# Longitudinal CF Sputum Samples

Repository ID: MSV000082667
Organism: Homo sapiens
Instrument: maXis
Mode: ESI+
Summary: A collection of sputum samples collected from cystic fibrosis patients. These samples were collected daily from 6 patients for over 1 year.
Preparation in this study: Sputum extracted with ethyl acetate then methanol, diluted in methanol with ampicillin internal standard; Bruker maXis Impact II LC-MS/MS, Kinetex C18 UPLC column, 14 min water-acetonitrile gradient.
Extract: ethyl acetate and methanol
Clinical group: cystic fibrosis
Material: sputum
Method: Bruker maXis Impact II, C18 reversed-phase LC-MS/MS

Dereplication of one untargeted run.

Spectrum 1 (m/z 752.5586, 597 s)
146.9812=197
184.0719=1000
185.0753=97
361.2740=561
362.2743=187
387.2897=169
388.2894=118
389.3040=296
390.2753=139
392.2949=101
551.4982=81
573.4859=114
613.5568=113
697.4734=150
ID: The ion is C43H79NO7P+. Class: Glycerophospholipids.
Peak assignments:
  184.0719 = C5H15NO4P+
  361.2740 = C26H35N+•
  387.2897 = C28H37N+•
  551.4982 = C35H67O4+

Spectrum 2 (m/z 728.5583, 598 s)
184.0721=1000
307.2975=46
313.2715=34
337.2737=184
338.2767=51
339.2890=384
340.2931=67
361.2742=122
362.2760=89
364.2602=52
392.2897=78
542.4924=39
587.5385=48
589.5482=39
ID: The ion is C41H79NO7P+. Class: Glycerophospholipids.
Peak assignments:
  184.0721 = C5H15NO4P+
  307.2975 = C21H39O+
  337.2737 = C24H35N+•
  339.2890 = C24H37N+•
  361.2742 = C26H35N+•
  362.2760 = C19H41NO3P+
  587.5385 = C39H71O3+ (loss of C2H8NO4P)

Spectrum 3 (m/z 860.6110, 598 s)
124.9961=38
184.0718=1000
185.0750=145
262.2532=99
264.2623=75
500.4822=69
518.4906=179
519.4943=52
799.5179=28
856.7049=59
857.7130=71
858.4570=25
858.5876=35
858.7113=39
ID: Level 3: PC 42:7 | C50H86NO8P | [M+H]+.
Peak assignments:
  184.0718 = C5H15NO4P+
  518.4906 = C34H64NO2+

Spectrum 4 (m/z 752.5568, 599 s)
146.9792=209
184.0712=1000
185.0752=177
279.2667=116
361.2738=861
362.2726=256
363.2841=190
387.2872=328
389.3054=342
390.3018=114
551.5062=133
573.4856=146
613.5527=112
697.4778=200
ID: The ion is C43H79NO7P+. Class: Glycerophospholipids.
Peak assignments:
  184.0712 = C5H15NO4P+
  279.2667 = C19H35O+
  361.2738 = C26H35N+•
  363.2841 = C23H39O3+
  387.2872 = C25H39O3+
  389.3054 = C28H39N+•
  613.5527 = C41H73O3+ (loss of C2H6NO4P)

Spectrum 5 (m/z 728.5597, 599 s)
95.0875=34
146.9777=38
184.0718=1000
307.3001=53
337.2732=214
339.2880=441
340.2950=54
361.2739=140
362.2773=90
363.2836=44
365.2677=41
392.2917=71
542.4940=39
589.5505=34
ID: The ion is C41H79NO7P+. Class: Glycerophospholipids.
Peak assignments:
  184.0718 = C5H15NO4P+
  339.2880 = C21H39O3+
  340.2950 = C24H38N+
  361.2739 = C26H35N+•
  362.2773 = C19H41NO3P+

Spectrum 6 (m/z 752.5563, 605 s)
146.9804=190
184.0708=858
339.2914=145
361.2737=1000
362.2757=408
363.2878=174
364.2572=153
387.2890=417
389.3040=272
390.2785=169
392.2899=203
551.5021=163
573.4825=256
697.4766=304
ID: The ion is C43H79NO7P+.
Peak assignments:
  184.0708 = C5H15NO4P+
  339.2914 = C24H37N+•
  361.2737 = C26H35N+•
  363.2878 = C23H39O3+
  364.2572 = C18H39NO4P+
  573.4825 = C37H65O4+ (loss of C6H14NO3P)

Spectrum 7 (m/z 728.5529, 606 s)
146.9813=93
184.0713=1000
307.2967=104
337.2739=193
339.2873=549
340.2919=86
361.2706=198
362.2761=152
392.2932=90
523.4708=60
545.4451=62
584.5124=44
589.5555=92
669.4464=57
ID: The ion is C41H79NO7P+. Class: Glycerophospholipids.
Peak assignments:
  184.0713 = C5H15NO4P+
  307.2967 = C21H39O+
  337.2739 = C24H35N+•
  339.2873 = C21H39O3+
  361.2706 = C23H37O3+
  362.2761 = C19H41NO3P+
  392.2932 = C27H38NO+
  523.4708 = C33H63O4+
  584.5124 = C35H71NO3P+ (loss of C6H8O4)

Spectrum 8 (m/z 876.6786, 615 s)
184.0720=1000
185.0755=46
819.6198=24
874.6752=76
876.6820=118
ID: [M+H]+ of PC O-44:6, C52H94NO7P (rule-based lipid annotation).
Peak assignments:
  184.0720 = C5H15NO4P+
  876.6820 = C52H95NO7P+ (precursor)
